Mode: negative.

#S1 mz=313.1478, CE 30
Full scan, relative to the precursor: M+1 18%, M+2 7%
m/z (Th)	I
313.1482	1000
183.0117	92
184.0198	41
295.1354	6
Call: C16H25O4S-; most likely C16H26O4S as [M-H]-. No structure assigned. Likely class: Benzene and substituted derivatives. (p = 0.98). tR 0.5 min.
Assigned peaks: m/z 183.0117 C8H7O3S-; m/z 184.0198 C8H8O3S-•; m/z 295.1354 C16H23O3S-; m/z 313.1482 C16H25O4S- precursor

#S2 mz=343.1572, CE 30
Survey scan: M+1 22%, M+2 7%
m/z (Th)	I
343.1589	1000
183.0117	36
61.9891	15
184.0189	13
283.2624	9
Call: Composition C17H27O5S-; not identified further. Likely class: Benzene and substituted derivatives. This ion alone may not settle the call. (p = 0.93). tR 0.6 min.
Assigned peaks: m/z 183.0117 C8H7O3S-; m/z 184.0189 C8H8O3S-•; m/z 343.1589 C17H27O5S- precursor

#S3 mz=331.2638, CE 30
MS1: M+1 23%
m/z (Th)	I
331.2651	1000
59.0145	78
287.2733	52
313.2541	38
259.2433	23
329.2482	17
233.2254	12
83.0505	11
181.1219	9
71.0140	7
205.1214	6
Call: Composition C22H35O2-; not identified further. Likely class: Fatty Acyls. (p = 1.00). tR 0.6 min.
Assigned peaks: m/z 59.0145 C2H3O2-; m/z 71.0140 C3H3O2-; m/z 83.0505 C5H7O-; m/z 181.1219 C11H17O2-; m/z 259.2433 C19H31-; m/z 287.2733 C21H35-; m/z 313.2541 C22H33O-; m/z 331.2651 C22H35O2- precursor

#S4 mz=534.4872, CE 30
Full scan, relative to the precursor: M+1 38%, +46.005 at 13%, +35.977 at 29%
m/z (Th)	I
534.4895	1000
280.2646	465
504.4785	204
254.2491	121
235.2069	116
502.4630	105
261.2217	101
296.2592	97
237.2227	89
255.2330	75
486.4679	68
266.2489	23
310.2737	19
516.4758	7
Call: Composition C34H64NO3-; not identified further. Likely class: Sphingolipids. (p = 1.00). tR 0.6 min.
Assigned peaks: m/z 235.2069 C16H27O-; m/z 237.2227 C16H29O-; m/z 254.2491 C16H32NO-; m/z 255.2330 C16H31O2-; m/z 261.2217 C18H29O-; m/z 266.2489 C17H32NO-; m/z 280.2646 C18H34NO-; m/z 296.2592 C18H34NO2-; m/z 310.2737 C19H36NO2-; m/z 486.4679 C33H60NO-; m/z 502.4630 C33H60NO2-; m/z 504.4785 C33H62NO2-; m/z 534.4895 C34H64NO3- precursor

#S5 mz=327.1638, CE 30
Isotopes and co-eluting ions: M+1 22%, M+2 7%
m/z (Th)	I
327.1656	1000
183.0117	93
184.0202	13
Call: C17H27O4S-; most likely C17H28O4S as [M-H]-. No structure assigned. Likely class: Benzene and substituted derivatives. (p = 0.99). tR 0.5 min.
Assigned peaks: m/z 183.0117 C8H7O3S-; m/z 184.0202 C8H8O3S-•; m/z 327.1656 C17H27O4S- precursor

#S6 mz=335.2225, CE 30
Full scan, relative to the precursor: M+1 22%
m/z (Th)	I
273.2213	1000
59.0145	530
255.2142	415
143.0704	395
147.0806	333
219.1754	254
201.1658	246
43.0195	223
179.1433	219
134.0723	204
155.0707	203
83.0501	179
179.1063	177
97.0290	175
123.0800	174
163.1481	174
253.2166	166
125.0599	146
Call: Composition C20H31O4-; not identified further. Likely class: Fatty Acyls. (p = 1.00). tR 0.6 min.
Assigned peaks: m/z 43.0195 C2H3O-; m/z 59.0145 C2H3O2-; m/z 83.0501 C5H7O-; m/z 97.0290 C5H5O2-; m/z 125.0599 C7H9O2-; m/z 143.0704 C7H11O3-; m/z 147.0806 C10H11O-; m/z 155.0707 C8H11O3-; m/z 163.1481 C12H19-; m/z 179.1063 C11H15O2-; m/z 179.1433 C12H19O-; m/z 201.1658 C15H21-; m/z 219.1754 C15H23O-; m/z 253.2166 C16H29O2-; m/z 273.2213 C19H29O-

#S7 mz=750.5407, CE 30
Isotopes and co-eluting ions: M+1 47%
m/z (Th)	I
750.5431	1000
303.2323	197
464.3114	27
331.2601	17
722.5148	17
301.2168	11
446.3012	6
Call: Lipid PE O-38:5 (C43H78NO7P, [M-H]-); chains and positions are not fixed. (p = 0.91). tR 0.6 min.
Assigned peaks: m/z 301.2168 C20H29O2-; m/z 303.2323 C20H31O2-; m/z 464.3114 C23H47NO6P-; m/z 722.5148 C41H73NO7P-; m/z 750.5431 C43H77NO7P- precursor

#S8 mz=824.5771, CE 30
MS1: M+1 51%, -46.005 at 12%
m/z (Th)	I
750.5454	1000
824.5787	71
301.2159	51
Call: Composition C46H83NO9P-; not identified further. Likely class: Glycerophospholipids. (p = 0.99). tR 0.7 min.
Assigned peaks: m/z 301.2159 C20H29O2-; m/z 750.5454 C43H77NO7P-; m/z 824.5787 C46H83NO9P- precursor

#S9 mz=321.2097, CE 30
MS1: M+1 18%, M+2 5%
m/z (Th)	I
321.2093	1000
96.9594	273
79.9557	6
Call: C16H33O4S-; most likely C16H34O4S as [M-H]-. No structure assigned. Likely class: Organic sulfuric acids and derivatives. (p = 0.98). tR 0.4 min.
Assigned peaks: m/z 96.9594 HO4S-; m/z 321.2093 C16H33O4S- precursor
Possible structures for C16H34O4S [M-H]- (probability): Hexadecyl sulfate, CCCCCCCCCCCCCCCCOS(=O)(=O)O, p=0.09; 2-hexyldecyl hydrogen sulfate, CCCCCCCCC(CCCCCC)COS(=O)(=O)O, p=0.07; not listed, p=0.84

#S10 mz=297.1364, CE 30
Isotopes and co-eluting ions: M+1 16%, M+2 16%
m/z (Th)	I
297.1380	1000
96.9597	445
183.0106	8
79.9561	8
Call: C12H25O6S-; most likely C12H26O6S as [M-H]-. No structure assigned. Likely class: Organic sulfuric acids and derivatives. (p = 0.91). tR 0.6 min.
Assigned peaks: m/z 96.9597 HO4S-; m/z 297.1380 C12H25O6S- precursor

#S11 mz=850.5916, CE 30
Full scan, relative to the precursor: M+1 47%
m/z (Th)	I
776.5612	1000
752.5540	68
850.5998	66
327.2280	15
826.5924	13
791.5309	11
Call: Lipid PC O-38:6 (C46H82NO7P, [M+CH3COO]-); chains and positions are not fixed. (p = 0.91). tR 0.7 min.
Assigned peaks: m/z 752.5540 C43H79NO7P-; m/z 776.5612 C45H79NO7P-; m/z 850.5998 C48H85NO9P- precursor

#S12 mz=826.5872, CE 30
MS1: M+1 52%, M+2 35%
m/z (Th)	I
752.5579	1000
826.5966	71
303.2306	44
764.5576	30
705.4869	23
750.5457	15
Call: C46H85NO9P-; most likely C44H82NO7P as [M+CH3COO]-. No structure assigned. Likely class: Glycerophospholipids. (p = 0.92). tR 0.7 min.
Assigned peaks: m/z 303.2306 C20H31O2-; m/z 752.5579 C43H79NO7P-; m/z 826.5966 C46H85NO9P- precursor

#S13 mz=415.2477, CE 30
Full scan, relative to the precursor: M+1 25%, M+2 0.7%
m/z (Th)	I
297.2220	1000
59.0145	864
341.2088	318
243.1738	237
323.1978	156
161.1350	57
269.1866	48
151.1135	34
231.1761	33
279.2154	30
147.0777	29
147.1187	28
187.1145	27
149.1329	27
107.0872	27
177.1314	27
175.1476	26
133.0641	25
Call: Composition C25H35O5-; not identified further. (p = 0.95). tR 0.6 min.
Assigned peaks: m/z 59.0145 C2H3O2-; m/z 243.1738 C17H23O-; m/z 297.2220 C21H29O-

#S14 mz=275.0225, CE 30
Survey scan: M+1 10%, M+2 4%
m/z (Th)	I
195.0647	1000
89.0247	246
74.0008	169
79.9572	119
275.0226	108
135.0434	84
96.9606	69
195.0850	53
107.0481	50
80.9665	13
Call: C10H11O7S-; most likely C10H12O7S as [M-H]-. No structure assigned. (p = 0.99). tR 0.5 min.
Assigned peaks: m/z 89.0247 C3H5O3-; m/z 96.9606 HO4S-; m/z 195.0647 C10H11O4-; m/z 275.0226 C10H11O7S- precursor
Possible structures for C10H12O7S [M-H]- (probability): COC(=O)C(O)Cc1ccc(OS(=O)(=O)O)cc1 (in silico), p=0.16; not listed, p=0.84

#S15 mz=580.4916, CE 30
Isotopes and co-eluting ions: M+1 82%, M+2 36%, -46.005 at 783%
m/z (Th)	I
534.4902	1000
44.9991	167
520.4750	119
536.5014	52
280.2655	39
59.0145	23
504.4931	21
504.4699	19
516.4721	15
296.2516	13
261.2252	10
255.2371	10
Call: Composition C35H66NO5-; not identified further. (p = 0.99). tR 0.6 min.
Assigned peaks: m/z 44.9991 CHO2-; m/z 520.4750 C33H62NO3-; m/z 534.4902 C34H64NO3-; m/z 536.5014 C34H66NO3-

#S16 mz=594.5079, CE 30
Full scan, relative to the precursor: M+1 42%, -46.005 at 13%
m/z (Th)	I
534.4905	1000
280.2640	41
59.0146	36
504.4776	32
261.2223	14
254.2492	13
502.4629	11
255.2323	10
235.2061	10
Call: Composition C36H68NO5-; not identified further. (p = 1.00). tR 0.6 min.
Assigned peaks: m/z 280.2640 C18H34NO-; m/z 534.4905 C34H64NO3-

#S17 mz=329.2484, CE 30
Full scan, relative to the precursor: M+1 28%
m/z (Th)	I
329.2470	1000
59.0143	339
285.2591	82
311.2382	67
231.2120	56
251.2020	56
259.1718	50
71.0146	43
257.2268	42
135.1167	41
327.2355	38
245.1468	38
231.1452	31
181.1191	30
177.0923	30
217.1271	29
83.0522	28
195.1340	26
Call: Composition C22H33O2-; not identified further. Likely class: Fatty Acyls. (p = 1.00). tR 0.6 min.
Assigned peaks: m/z 59.0143 C2H3O2-; m/z 71.0146 C3H3O2-; m/z 135.1167 C10H15-; m/z 177.0923 C11H13O2-; m/z 231.2120 C17H27-; m/z 251.2020 C16H27O2-; m/z 257.2268 C19H29-; m/z 259.1718 C17H23O2-; m/z 285.2591 C21H33-; m/z 311.2382 C22H31O-; m/z 329.2470 C22H33O2- precursor

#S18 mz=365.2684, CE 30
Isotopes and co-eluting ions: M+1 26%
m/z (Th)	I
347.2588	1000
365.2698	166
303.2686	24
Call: C22H37O4-; most likely C22H38O4 as [M-H]-. No structure assigned. Likely class: Fatty Acyls. (p = 0.99). tR 0.6 min.
Assigned peaks: m/z 347.2588 C22H35O3-; m/z 365.2698 C22H37O4- precursor

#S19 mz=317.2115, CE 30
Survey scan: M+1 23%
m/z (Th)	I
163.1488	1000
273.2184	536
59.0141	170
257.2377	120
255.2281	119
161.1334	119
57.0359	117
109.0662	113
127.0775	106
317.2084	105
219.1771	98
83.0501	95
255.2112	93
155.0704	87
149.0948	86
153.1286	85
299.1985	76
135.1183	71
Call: Composition C20H29O3-; not identified further. (p = 1.00). tR 0.6 min.
Assigned peaks: m/z 59.0141 C2H3O2-; m/z 83.0501 C5H7O-; m/z 109.0662 C7H9O-; m/z 135.1183 C10H15-; m/z 153.1286 C10H17O-; m/z 155.0704 C8H11O3-; m/z 161.1334 C12H17-; m/z 163.1488 C12H19-; m/z 255.2112 C19H27-; m/z 317.2084 C20H29O3- precursor

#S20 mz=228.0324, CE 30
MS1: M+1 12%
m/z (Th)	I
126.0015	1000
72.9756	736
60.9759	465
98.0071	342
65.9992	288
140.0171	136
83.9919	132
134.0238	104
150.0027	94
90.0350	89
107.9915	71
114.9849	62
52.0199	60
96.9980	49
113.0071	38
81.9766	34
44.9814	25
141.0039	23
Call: C9H10NO4S-; most likely C9H11NO4S as [M-H]-. No structure assigned. (p = 0.89). tR 0.6 min.
Assigned peaks: m/z 52.0199 C3H2N-; m/z 60.9759 CHOS-; m/z 65.9992 C3NO-; m/z 72.9756 C2HOS-; m/z 83.9919 C3H2NS-; m/z 90.0350 C6H4N-; m/z 98.0071 C4H4NS-; m/z 114.9849 C4H3O2S-; m/z 126.0015 C5H4NOS-; m/z 134.0238 C7H4NO2-; m/z 140.0171 C6H6NOS-; m/z 150.0027 C7H4NOS-

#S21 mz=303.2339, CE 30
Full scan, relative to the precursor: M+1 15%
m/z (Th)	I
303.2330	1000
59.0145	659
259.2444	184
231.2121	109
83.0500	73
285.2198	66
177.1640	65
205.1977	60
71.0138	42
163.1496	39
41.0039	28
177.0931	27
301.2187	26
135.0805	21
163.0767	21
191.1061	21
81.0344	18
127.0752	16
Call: FA 20:4, C20H32O2, [M-H]- (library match). (fatty acid). tR 0.6 min.
Assigned peaks: m/z 59.0145 C2H3O2-; m/z 71.0138 C3H3O2-; m/z 83.0500 C5H7O-; m/z 163.0767 C10H11O2-; m/z 177.0931 C11H13O2-; m/z 177.1640 C13H21-; m/z 231.2121 C17H27-; m/z 259.2444 C19H31-; m/z 303.2330 C20H31O2- precursor

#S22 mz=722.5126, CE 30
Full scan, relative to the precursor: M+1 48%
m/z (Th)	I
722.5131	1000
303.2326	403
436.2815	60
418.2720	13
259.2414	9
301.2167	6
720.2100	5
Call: C41H73NO7P-; most likely C41H74NO7P as [M-H]-. No structure assigned. Likely class: Glycerophospholipids. (p = 0.98). tR 0.6 min.
Assigned peaks: m/z 303.2326 C20H31O2-; m/z 436.2815 C21H43NO6P-; m/z 722.5131 C41H73NO7P- precursor

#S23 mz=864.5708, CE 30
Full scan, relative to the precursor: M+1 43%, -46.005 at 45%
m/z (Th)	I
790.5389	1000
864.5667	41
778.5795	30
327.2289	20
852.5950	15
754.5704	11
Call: Composition C48H83NO10P-; not identified further. Likely class: Glycerophospholipids. (p = 0.97). tR 0.7 min.
Assigned peaks: m/z 790.5389 C45H77NO8P-; m/z 864.5667 C48H83NO10P- precursor

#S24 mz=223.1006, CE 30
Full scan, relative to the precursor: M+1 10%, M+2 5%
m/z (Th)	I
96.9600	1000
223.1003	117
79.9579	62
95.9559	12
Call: C9H19O4S-; most likely C9H20O4S as [M-H]-. No structure assigned. Likely class: Organic sulfuric acids and derivatives. (p = 0.99). tR 0.4 min.
Assigned peaks: m/z 96.9600 HO4S-; m/z 223.1003 C9H19O4S- precursor
Possible structures for C9H20O4S [M-H]- (probability): Monononyl sulfate, CCCCCCCCCOS(=O)(=O)O, p=0.11; 7-methyloctyl hydrogen sulfate, CC(C)CCCCCCOS(=O)(=O)O, p=0.03; 3-methyloctyl hydrogen sulfate, CCCCCC(C)CCOS(=O)(=O)O, p=0.03; not listed, p=0.83

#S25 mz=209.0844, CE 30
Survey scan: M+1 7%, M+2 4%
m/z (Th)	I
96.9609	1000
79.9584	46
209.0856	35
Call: C8H17O4S-; most likely C8H18O4S as [M-H]-. No structure assigned. Likely class: Organic sulfuric acids and derivatives. (p = 0.99). tR 0.5 min.
Assigned peaks: m/z 96.9609 HO4S-; m/z 209.0856 C8H17O4S- precursor

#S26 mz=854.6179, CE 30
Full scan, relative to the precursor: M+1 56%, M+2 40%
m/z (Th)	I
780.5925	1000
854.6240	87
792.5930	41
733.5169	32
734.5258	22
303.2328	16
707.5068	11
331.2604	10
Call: C48H89NO9P-; most likely C46H86NO7P as [M+CH3COO]-. No structure assigned. Likely class: Glycerophospholipids. (p = 0.93). tR 0.7 min.
Assigned peaks: m/z 780.5925 C45H83NO7P-; m/z 854.6240 C48H89NO9P- precursor

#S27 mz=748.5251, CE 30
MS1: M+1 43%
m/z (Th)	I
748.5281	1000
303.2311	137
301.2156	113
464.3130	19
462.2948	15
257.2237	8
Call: C43H75NO7P-; most likely C43H76NO7P as [M-H]-. No structure assigned. Likely class: Glycerophospholipids. (p = 0.99). tR 0.6 min.
Assigned peaks: m/z 301.2156 C20H29O2-; m/z 303.2311 C20H31O2-; m/z 464.3130 C23H47NO6P-; m/z 748.5281 C43H75NO7P- precursor

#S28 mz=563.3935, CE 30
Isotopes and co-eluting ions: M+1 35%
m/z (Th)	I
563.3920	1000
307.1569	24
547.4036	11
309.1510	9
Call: Composition C33H55O7-; not identified further. (p = 0.93). tR 0.4 min.
Assigned peaks: m/z 307.1569 C17H23O5-; m/z 309.1510 C20H21O3-; m/z 563.3920 C33H55O7- precursor

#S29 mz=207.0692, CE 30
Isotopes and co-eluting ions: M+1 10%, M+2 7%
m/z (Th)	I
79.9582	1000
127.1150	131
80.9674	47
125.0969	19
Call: C8H15O4S-; most likely C8H16O4S as [M-H]-. No structure assigned. (p = 0.94). tR 0.4 min.

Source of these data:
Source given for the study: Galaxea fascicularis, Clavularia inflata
Mass spectrometer: ABI Sciex 6600 TripleTOF
Sample metadata: method: HILIC, negative mode; treatment: control (27 °C); material: whole coral holobiont; time: 72 h; chromatography: HILIC; ACQUITY UPLC BEH Amide (100 x 2.1mm,1.7um)
Data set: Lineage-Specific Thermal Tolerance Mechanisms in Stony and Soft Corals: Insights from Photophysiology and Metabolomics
